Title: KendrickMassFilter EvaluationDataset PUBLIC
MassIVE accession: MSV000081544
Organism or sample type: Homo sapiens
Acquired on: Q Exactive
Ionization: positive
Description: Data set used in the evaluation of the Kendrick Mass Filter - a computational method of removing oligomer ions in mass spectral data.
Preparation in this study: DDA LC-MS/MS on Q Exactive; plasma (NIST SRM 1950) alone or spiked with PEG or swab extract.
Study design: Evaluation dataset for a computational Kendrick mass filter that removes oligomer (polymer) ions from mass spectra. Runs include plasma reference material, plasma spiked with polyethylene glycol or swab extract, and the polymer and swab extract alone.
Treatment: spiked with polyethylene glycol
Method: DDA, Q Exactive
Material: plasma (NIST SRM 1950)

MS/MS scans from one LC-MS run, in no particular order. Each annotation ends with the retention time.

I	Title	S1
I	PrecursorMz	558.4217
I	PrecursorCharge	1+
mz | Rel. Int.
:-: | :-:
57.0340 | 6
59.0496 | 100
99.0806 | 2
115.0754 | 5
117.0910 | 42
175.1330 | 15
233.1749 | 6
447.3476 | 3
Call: C27H56O10, seen as [M+NH4]+; assigned to PPG (9), CC(O)COC(C)COC(C)COC(C)COC(C)COC(C)COC(C)COC(C)COC(C)CO. It comes off at 4.3 min.
Candidates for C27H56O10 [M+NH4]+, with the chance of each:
  0.97 PPG (9), CC(O)COC(C)COC(C)COC(C)COC(C)COC(C)COC(C)COC(C)COC(C)CO
  0.03 not listed
Assigned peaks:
  57.0340 = C3H5O+
  59.0496 = C3H7O+
  115.0754 = C6H11O2+
  117.0910 = C6H13O2+
  175.1330 = C9H19O3+
  233.1749 = C12H25O4+

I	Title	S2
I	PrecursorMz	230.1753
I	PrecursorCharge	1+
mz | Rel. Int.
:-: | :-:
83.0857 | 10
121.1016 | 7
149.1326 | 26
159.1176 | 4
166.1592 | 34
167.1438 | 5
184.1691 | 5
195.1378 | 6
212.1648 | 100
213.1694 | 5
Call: C12H24NO3+; most likely C12H23NO3 as [M+H]+. No structure assigned. It comes off at 3.6 min.
Candidates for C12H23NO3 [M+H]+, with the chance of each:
  0.21 12-amino-12-oxododecanoic acid, NC(=O)CCCCCCCCCCC(=O)O (in silico)
  0.79 not listed
Assigned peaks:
  83.0857 = C6H11+
  121.1016 = C9H13+
  149.1326 = C11H17+ loss of CH7NO3
  159.1176 = C12H15+ loss of H9NO3
  166.1592 = C11H20N+ loss of CH2O2 + H2O
  167.1438 = C11H19O+ loss of CH5NO2
  184.1691 = C11H22NO+ loss of CH2O2
  195.1378 = C12H19O2+ loss of H2O + NH3
  212.1648 = C12H22NO2+ loss of H2O

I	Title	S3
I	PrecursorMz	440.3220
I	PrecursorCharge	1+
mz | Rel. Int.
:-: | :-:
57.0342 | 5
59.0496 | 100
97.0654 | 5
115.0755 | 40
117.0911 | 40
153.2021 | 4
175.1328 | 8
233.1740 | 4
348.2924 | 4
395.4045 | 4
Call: C21H46NO8+; most likely C21H42O8 as [M+NH4]+. No structure assigned. Class: Organooxygen compounds. It comes off at 3.8 min.
Candidates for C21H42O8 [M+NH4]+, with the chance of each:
  0.10 CC(O)COC(C)COC(C)COC(C)COC(C)COC(C)COCC1CO1 (in silico)
  0.03 CC(=O)COC(C)COC(C)COC(C)COC(C)COC(C)COC(C)CO (in silico)
  0.87 not listed
Assigned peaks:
  57.0342 = C3H5O+
  59.0496 = C3H7O+
  97.0654 = C6H9O+
  115.0755 = C6H11O2+
  117.0911 = C6H13O2+
  175.1328 = C9H19O3+
  233.1740 = C12H25O4+

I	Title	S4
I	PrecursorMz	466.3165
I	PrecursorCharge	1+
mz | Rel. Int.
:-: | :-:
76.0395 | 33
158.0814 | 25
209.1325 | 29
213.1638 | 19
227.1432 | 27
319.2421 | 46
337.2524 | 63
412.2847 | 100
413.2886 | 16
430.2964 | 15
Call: [M+H]+, C26H43NO6, CC(CCC(=O)NCC(=O)O)C1CCC2C3C(O)CC4CC(O)CCC4(C)C3CC(O)C12C, glycocholic acid [level 2]. It comes off at 4.1 min.
Assigned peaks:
  76.0395 = C2H6NO2+
  158.0814 = C7H12NO3+ (piece *C(C)CCC(=O)NCC(=O)O)
  209.1325 = C16H17+
  213.1638 = C16H21+
  227.1432 = C16H19O+
  319.2421 = C24H31+
  337.2524 = C24H33O+
  412.2847 = C26H38NO3+ loss of 3 H2O
  430.2964 = C26H40NO4+ loss of 2 H2O

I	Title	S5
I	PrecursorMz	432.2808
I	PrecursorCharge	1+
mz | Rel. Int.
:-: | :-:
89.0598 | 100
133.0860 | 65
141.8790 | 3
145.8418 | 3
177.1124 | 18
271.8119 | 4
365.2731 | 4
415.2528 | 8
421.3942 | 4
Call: [M+NH4]+ of C18H38O10: Nonaethylene glycol, OCCOCCOCCOCCOCCOCCOCCOCCOCCO, or an isomer much like it. Class: Organooxygen compounds. It comes off at 3.9 min.
Candidates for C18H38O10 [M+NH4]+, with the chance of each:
  0.50 Nonaethylene glycol, OCCOCCOCCOCCOCCOCCOCCOCCOCCO
  0.50 not listed
Assigned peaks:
  89.0598 = C4H9O2+
  133.0860 = C6H13O3+
  177.1124 = C8H17O4+
  415.2528 = C18H39O10+ loss of NH3

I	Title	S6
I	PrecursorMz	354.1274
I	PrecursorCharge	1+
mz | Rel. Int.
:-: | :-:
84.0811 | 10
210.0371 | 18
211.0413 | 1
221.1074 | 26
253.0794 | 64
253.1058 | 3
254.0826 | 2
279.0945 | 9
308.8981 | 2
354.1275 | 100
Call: C19H20N3O2S+; most likely C19H19N3O2S as [M+H]+. No structure assigned. It comes off at 3.3 min.
Candidates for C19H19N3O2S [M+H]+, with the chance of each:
  0.20 O=C(O)CN1CCN(C2=Nc3ccccc3Sc3ccccc32)CC1 (in silico)
  0.80 not listed
Assigned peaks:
  84.0811 = C5H10N+
  210.0371 = C13H8NS+
  221.1074 = C15H13N2+
  253.0794 = C15H13N2S+
  279.0945 = C17H15N2S+ loss of C2H5NO2
  354.1275 = C19H20N3O2S+ precursor

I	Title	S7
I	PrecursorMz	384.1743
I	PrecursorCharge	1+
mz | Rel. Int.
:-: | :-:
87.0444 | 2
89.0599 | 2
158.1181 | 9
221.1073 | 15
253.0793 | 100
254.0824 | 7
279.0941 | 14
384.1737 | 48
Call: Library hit: Quetiapine; C21H25N3O2S; [M+H]+; C1CN(C2=Nc3ccccc3Sc3ccccc32)CCN1CCOCCO. It comes off at 3.4 min.
Assigned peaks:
  158.1181 = C8H16NO2+
  221.1073 = C15H13N2+
  253.0793 = C15H13N2S+
  279.0941 = C17H15N2S+
  384.1737 = C21H26N3O2S+ precursor

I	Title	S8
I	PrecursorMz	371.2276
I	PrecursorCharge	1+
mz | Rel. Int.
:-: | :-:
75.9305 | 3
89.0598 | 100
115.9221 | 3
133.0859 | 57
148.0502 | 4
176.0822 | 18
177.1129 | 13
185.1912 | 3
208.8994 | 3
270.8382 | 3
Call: [M+H]+ of C16H34O9: Octaethylene glycol, OCCOCCOCCOCCOCCOCCOCCOCCO, or an isomer much like it. Class: Organooxygen compounds. It comes off at 3.4 min.
Candidates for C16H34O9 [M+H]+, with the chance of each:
  0.45 Octaethylene glycol, OCCOCCOCCOCCOCCOCCOCCOCCO
  0.55 not listed
Assigned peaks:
  89.0598 = C4H9O2+
  133.0859 = C6H13O3+
  177.1129 = C8H17O4+

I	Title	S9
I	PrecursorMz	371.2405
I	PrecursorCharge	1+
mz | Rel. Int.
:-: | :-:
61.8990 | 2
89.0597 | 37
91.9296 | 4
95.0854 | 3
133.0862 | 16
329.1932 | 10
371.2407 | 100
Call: C18H36NaO6+; most likely C18H36O6 as [M+Na]+. No structure assigned. Another ion of the same compound would help confirm this. It comes off at 4.2 min.
Assigned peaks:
  89.0597 = C4H9O2+
  95.0854 = C7H11+
  133.0862 = C6H13O3+
  329.1932 = C15H30NaO6+ loss of C3H6
  371.2407 = C18H36NaO6+ precursor

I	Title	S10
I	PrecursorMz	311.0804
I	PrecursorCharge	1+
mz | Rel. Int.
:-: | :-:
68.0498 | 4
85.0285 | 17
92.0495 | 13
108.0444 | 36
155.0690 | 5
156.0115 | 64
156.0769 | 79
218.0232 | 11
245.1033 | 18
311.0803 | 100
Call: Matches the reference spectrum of Sulfadimethoxine. Formula C12H14N4O4S, ion [M+H]+, structure COc1cc(NS(=O)(=O)c2ccc(N)cc2)nc(OC)n1. Could also be Sulfadoxine (COc1ncnc(NS(=O)(=O)c2ccc(N)cc2)c1OC). Class: Benzenoids / Benzene and substituted derivatives. It comes off at 3.5 min.
Assigned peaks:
  92.0495 = C6H6N+
  108.0444 = C6H6NO+
  156.0115 = C6H6NO2S+
  156.0769 = C6H10N3O2+
  218.0232 = C6H8N3O4S+ loss of C6H7N
  245.1033 = C12H13N4O2+ loss of H2O2S
  311.0803 = C12H15N4O4S+ precursor

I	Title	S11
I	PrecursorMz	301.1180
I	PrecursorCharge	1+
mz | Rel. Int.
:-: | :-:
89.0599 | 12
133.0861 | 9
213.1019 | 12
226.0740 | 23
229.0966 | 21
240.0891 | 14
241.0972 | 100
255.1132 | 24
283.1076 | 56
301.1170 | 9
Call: C16H17N2O4+; most likely C16H16N2O4 as [M+H]+. No structure assigned. It comes off at 3.6 min.
Candidates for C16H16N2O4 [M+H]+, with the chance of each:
  0.16 C=CC1=C(C)C(=CC2=NC(=O)C(CCC(=O)O)=C2C)NC1=O
  0.84 not listed
Assigned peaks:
  213.1019 = C13H13N2O+ loss of C3H4O3
  226.0740 = C13H10N2O2+•
  229.0966 = C13H13N2O2+ loss of C3H4O2
  240.0891 = C14H12N2O2+•
  241.0972 = C14H13N2O2+ loss of C2H4O2
  255.1132 = C15H15N2O2+ loss of CH2O2
  283.1076 = C16H15N2O3+ loss of H2O
  301.1170 = C16H17N2O4+ precursor

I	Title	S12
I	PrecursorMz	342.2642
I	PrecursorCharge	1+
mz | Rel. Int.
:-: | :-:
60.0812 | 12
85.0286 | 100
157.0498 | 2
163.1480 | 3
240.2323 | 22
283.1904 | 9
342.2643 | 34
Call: CAR 12:1, C19H35NO4, [M+H]+; acylcarnitine by its class-specific fragments. It comes off at 4.4 min.
Assigned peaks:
  60.0812 = C3H10N+
  85.0286 = C4H5O2+
  240.2323 = C15H30NO+
  283.1904 = C16H27O4+ loss of C3H9N
  342.2643 = C19H36NO4+ precursor

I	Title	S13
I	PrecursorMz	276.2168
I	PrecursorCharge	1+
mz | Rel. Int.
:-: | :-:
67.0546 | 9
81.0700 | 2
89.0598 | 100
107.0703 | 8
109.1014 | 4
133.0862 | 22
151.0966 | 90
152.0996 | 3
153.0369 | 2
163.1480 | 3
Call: Best ion formula, uncertain: C14H30NO4+. It comes off at 4.2 min.
Assigned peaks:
  67.0546 = C5H7+
  107.0703 = C4H11O3+
  109.1014 = C8H13+
  151.0966 = C6H15O4+

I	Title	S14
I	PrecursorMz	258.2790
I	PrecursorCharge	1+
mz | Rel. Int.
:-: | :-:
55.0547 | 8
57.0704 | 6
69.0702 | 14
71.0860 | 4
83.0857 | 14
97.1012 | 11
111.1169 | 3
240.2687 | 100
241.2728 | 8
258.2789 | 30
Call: C16H36NO+; most likely C16H35NO as [M+H]+. No structure assigned. It comes off at 4.1 min.
Candidates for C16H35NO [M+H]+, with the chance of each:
  0.22 1-aminohexadecan-2-ol, CCCCCCCCCCCCCCC(O)CN
  0.03 CCCCCCCCCCCCC(O)CCCN (in silico)
  0.75 not listed
Assigned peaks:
  55.0547 = C4H7+
  57.0704 = C4H9+
  69.0702 = C5H9+
  83.0857 = C6H11+
  97.1012 = C7H13+
  240.2687 = C16H34N+ loss of H2O
  258.2789 = C16H36NO+ precursor

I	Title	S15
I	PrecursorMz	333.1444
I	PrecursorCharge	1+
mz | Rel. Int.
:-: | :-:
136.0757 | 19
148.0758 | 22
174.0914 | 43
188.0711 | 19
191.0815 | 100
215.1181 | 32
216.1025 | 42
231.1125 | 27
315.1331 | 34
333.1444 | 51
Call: C17H21N2O5+; most likely C17H20N2O5 as [M+H]+. No structure assigned. It comes off at 3.3 min.
Assigned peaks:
  136.0757 = C8H10NO+
  148.0758 = C9H10NO+
  174.0914 = C11H12NO+
  188.0711 = C11H10NO2+
  191.0815 = C10H11N2O2+
  215.1181 = C13H15N2O+
  216.1025 = C13H14NO2+
  231.1125 = C13H15N2O2+
  315.1331 = C17H19N2O4+ loss of H2O
  333.1444 = C17H21N2O5+ precursor

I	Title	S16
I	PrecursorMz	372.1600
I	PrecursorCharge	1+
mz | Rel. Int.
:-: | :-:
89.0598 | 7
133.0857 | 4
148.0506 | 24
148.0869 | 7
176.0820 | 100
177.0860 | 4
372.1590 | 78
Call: C19H22ClN5O, seen as [M+H]+; assigned to Trazodone, O=c1n(CCCN2CCN(c3cccc(Cl)c3)CC2)nc2ccccn12. Class: Diazinanes. It comes off at 3.4 min.
Candidates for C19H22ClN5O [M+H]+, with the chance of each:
  0.99 Trazodone, O=c1n(CCCN2CCN(c3cccc(Cl)c3)CC2)nc2ccccn12
  0.01 not listed
Assigned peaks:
  148.0506 = C7H6N3O+ (piece *Cn1nc2ccccn2c1=O)
  148.0869 = C8H10N3+
  176.0820 = C9H10N3O+ (piece *CCCn1nc2ccccn2c1=O)
  372.1590 = C19H23ClN5O+ precursor

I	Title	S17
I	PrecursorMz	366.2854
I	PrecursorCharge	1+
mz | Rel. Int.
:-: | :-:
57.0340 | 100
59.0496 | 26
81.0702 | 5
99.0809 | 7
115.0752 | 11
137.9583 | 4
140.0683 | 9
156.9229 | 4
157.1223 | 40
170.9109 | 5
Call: C18H40NO6+; most likely C18H36O6 as [M+NH4]+. No structure assigned. It comes off at 4.2 min.
Candidates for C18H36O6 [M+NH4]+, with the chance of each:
  0.38 C=CCOCC(C)OCC(C)OCC(C)OCC(C)OCC(C)O
  0.17 C=CCOC(C)COC(C)COC(C)COC(C)COC(C)CO
  0.16 CC1COC(C)COC(C)COC(C)COC(C)COC(C)CO1
  0.29 not listed
Assigned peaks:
  57.0340 = C3H5O+
  59.0496 = C3H7O+
  81.0702 = C6H9+
  99.0809 = C6H11O+
  115.0752 = C6H11O2+
  157.1223 = C9H17O2+

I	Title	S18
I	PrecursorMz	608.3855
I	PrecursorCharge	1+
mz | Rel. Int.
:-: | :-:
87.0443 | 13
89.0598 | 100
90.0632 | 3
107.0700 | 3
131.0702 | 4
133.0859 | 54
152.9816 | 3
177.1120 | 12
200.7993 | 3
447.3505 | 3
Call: [M+NH4]+ of C26H54O14: HO-PEG13-OH, OCCOCCOCCOCCOCCOCCOCCOCCOCCOCCOCCOCCOCCO, or an isomer much like it. Class: Organooxygen compounds. It comes off at 3.4 min.
Candidates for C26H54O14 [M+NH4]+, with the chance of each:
  0.49 HO-PEG13-OH, OCCOCCOCCOCCOCCOCCOCCOCCOCCOCCOCCOCCOCCO
  0.51 not listed
Assigned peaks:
  87.0443 = C4H7O2+
  89.0598 = C4H9O2+
  131.0702 = C6H11O3+
  133.0859 = C6H13O3+
  177.1120 = C8H17O4+

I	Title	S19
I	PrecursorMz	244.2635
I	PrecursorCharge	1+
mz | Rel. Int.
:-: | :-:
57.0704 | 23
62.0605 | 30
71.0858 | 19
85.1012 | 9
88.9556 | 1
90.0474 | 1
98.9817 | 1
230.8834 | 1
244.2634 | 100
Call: Ion formula C15H34NO+; adduct and structure open. It comes off at 4.4 min.
Assigned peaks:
  57.0704 = C4H9+
  62.0605 = C2H8NO+
  71.0858 = C5H11+
  85.1012 = C6H13+
  244.2634 = C15H34NO+ precursor

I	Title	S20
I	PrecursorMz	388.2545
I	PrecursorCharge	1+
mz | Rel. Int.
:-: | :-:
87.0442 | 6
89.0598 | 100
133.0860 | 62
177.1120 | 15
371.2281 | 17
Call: [M+NH4]+ of C16H34O9: Octaethylene glycol, OCCOCCOCCOCCOCCOCCOCCOCCO, or an isomer much like it. Class: Organooxygen compounds. It comes off at 3.2 min.
Candidates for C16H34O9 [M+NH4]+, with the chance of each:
  0.45 Octaethylene glycol, OCCOCCOCCOCCOCCOCCOCCOCCO
  0.55 not listed
Assigned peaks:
  87.0442 = C4H7O2+
  89.0598 = C4H9O2+
  133.0860 = C6H13O3+
  177.1120 = C8H17O4+
  371.2281 = C16H35O9+ loss of NH3

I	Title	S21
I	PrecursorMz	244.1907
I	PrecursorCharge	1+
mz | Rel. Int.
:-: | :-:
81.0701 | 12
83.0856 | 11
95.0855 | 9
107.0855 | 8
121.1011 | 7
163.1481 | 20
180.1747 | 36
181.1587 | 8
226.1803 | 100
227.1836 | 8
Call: C13H26NO3+; most likely C13H25NO3 as [M+H]+. No structure assigned. Class: Fatty Acyls. It comes off at 3.9 min.
Candidates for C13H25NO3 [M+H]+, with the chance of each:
  0.21 13-amino-13-oxotridecanoic acid, NC(=O)CCCCCCCCCCCC(=O)O (in silico)
  0.79 not listed
Assigned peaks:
  81.0701 = C6H9+
  83.0856 = C6H11+
  95.0855 = C7H11+
  107.0855 = C8H11+
  121.1011 = C9H13+
  163.1481 = C12H19+ loss of CH7NO3
  180.1747 = C12H22N+ loss of CH2O2 + H2O
  181.1587 = C12H21O+ loss of CH5NO2
  226.1803 = C13H24NO2+ loss of H2O

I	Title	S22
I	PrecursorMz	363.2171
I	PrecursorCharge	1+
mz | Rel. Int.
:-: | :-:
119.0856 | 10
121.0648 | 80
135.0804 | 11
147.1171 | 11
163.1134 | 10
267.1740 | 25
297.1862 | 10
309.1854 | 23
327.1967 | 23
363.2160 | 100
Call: Formula C21H30O5, ion [M+H]+. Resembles Hydrocortisone (CC12CCC(=O)C=C1CCC1C2C(O)CC2(C)C1CCC2(O)C(=O)CO) but not peak for peak; possibly an isomer. Belongs to Lipids and lipid-like molecules / Steroids and steroid derivatives. It comes off at 3.6 min.
Assigned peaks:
  121.0648 = C8H9O+
  135.0804 = C9H11O+
  267.1740 = C19H23O+ loss of C2H8O4
  297.1862 = C20H25O2+ loss of CH6O3
  309.1854 = C21H25O2+ loss of 3 H2O
  327.1967 = C21H27O3+ loss of 2 H2O
  363.2160 = C21H31O5+ precursor

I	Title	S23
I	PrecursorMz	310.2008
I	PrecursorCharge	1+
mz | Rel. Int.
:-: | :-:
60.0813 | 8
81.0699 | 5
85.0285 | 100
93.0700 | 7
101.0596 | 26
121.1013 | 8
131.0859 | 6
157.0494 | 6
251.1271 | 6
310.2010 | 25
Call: acylcarnitine; CAR 10:3; C17H27NO4; [M+H]+. It comes off at 3.4 min.
Assigned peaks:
  60.0813 = C3H10N+
  81.0699 = C6H9+
  85.0285 = C4H5O2+
  93.0700 = C7H9+
  101.0596 = C5H9O2+
  121.1013 = C9H13+
  131.0859 = C10H11+
  157.0494 = C7H9O4+
  251.1271 = C14H19O4+ loss of C3H9N
  310.2010 = C17H28NO4+ precursor

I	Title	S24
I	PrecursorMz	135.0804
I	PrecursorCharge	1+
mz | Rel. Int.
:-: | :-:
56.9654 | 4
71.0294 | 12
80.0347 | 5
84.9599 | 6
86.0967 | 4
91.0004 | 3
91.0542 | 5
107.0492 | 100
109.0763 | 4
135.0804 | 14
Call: Ion formula C9H11O+; adduct and structure open. May be an in-source fragment. It comes off at 3.9 min.
Assigned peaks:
  91.0542 = C7H7+ loss of C2H4O
  107.0492 = C7H7O+ loss of C2H4
  135.0804 = C9H11O+ precursor

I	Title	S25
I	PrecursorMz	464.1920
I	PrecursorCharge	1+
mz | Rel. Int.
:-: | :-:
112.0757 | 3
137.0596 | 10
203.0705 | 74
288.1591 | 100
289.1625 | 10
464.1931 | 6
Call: C23H30NO9+; most likely C23H29NO9 as [M+H]+. No structure assigned. Class: Organooxygen compounds. It comes off at 3.5 min.
Candidates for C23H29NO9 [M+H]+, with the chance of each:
  0.21 COc1cc(C=CC=CC(=O)N2CCCCC2)ccc1OC1OC(C(=O)O)C(O)C(O)C1O (in silico)
  0.03 COc1ccc(C=CC=CC(=O)N2CCCCC2)cc1OC1OC(C(=O)O)C(O)C(O)C1O (in silico)
  0.76 not listed
Assigned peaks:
  137.0596 = C8H9O2+
  203.0705 = C12H11O3+
  288.1591 = C17H22NO3+
  464.1931 = C23H30NO9+ precursor

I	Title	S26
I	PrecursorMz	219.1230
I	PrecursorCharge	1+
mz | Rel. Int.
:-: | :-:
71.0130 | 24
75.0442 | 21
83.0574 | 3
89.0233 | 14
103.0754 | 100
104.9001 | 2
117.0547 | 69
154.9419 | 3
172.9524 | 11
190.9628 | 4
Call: C10H19O5+; most likely C10H18O5 as [M+H]+. No structure assigned. It comes off at 3.8 min.
Candidates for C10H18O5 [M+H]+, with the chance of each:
  0.07 diethyl 2-ethoxy-2-methylpropanedioate, CCOC(=O)C(C)(OCC)C(=O)OCC
  0.07 ethyl 4,4-diethoxy-2-oxobutanoate, CCOC(=O)C(=O)CC(OCC)OCC
  0.04 ethyl 4,4-diethoxy-3-oxobutanoate, CCOC(=O)CC(=O)C(OCC)OCC
  0.82 not listed
Assigned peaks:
  71.0130 = C3H3O2+
  75.0442 = C3H7O2+
  89.0233 = C3H5O3+
  103.0754 = C5H11O2+
  117.0547 = C5H9O3+

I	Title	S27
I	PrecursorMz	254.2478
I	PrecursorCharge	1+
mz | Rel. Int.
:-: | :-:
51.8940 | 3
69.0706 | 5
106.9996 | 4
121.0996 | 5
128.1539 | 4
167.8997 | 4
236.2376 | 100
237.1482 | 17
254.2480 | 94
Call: Ion formula C16H32NO+; adduct and structure open. It comes off at 4.2 min.
Assigned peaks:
  69.0706 = C5H9+
  236.2376 = C16H30N+ loss of H2O
  254.2480 = C16H32NO+ precursor

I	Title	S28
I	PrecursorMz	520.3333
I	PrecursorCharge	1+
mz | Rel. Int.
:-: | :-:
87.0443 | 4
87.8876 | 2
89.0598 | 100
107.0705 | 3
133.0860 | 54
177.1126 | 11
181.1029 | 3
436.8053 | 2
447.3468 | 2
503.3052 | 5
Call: Neutral formula C22H46O12 ([M+NH4]+); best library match undecaethylene glycol, SMILES C(COCCOCCOCCOCCOCCO)OCCOCCOCCOCCOCCO. It comes off at 3.7 min.
Assigned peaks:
  87.0443 = C4H7O2+
  89.0598 = C4H9O2+ (piece *CCOCCO)
  133.0860 = C6H13O3+ (piece *CCOCCOCCO)
  177.1126 = C8H17O4+ (piece *CCOCCOCCOCCO)
  503.3052 = C22H47O12+ loss of NH3

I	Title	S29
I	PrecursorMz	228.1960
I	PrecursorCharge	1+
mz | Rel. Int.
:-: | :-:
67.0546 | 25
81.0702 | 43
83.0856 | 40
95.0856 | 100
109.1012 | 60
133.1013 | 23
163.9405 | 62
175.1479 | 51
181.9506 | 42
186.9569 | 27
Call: Ion formula C13H26NO2+; adduct and structure open. It comes off at 4.2 min.
Assigned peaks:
  67.0546 = C5H7+
  81.0702 = C6H9+
  83.0856 = C6H11+
  95.0856 = C7H11+
  109.1012 = C8H13+
  133.1013 = C10H13+ loss of C3H13NO2
  175.1479 = C13H19+ loss of 2 H2O + NH3

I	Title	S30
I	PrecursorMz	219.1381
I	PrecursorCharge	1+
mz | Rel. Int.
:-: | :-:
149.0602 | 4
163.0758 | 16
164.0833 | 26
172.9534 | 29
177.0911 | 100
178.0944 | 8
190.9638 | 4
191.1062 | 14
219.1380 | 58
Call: Ion formula C14H19O2+; adduct and structure open. It comes off at 4.1 min.
Assigned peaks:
  163.0758 = C10H11O2+ loss of C4H8
  164.0833 = C10H12O2+•
  177.0911 = C11H13O2+ loss of C3H6
  191.1062 = C12H15O2+ loss of C2H4
  219.1380 = C14H19O2+ precursor

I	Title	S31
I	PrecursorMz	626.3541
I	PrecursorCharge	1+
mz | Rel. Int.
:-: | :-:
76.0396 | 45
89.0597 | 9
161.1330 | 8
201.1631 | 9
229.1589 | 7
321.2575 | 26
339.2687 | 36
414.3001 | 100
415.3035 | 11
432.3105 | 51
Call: C32H52NO11+; most likely C32H51NO11 as [M+H]+. No structure assigned. Class: Steroids and steroid derivatives. It comes off at 4.1 min.
Candidates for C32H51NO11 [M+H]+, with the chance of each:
  0.17 Glycochenodeoxycholic acid 3-glucuronide, CC(CCC(=O)NCC(=O)O)C1CCC2C3C(O)CC4CC(OC5OC(C(=O)O)C(O)C(O)C5O)CCC4(C)C3CCC12C
  0.12 CC(CCC(=O)NCC(=O)O)C1CCC2C3CCC4CC(OC5OC(C(=O)O)C(O)C(O)C5O)CCC4(C)C3CC(O)C12C (in silico)
  0.71 not listed
Assigned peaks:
  76.0396 = C2H6NO2+
  89.0597 = C4H9O2+
  161.1330 = C12H17+
  201.1631 = C15H21+
  229.1589 = C16H21O+
  321.2575 = C24H33+
  339.2687 = C24H35O+
  414.3001 = C26H40NO3+
  432.3105 = C26H42NO4+

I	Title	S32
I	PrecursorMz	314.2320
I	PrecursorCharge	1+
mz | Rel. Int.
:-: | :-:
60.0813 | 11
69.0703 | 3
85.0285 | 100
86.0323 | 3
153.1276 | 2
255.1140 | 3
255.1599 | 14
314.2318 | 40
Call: Fragments are those of a acylcarnitine. Mass fits CAR 10:1, C17H31NO4, as [M+H]+. It comes off at 3.9 min.
Assigned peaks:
  60.0813 = C3H10N+
  85.0285 = C4H5O2+
  255.1599 = C14H23O4+ loss of C3H9N
  314.2318 = C17H32NO4+ precursor
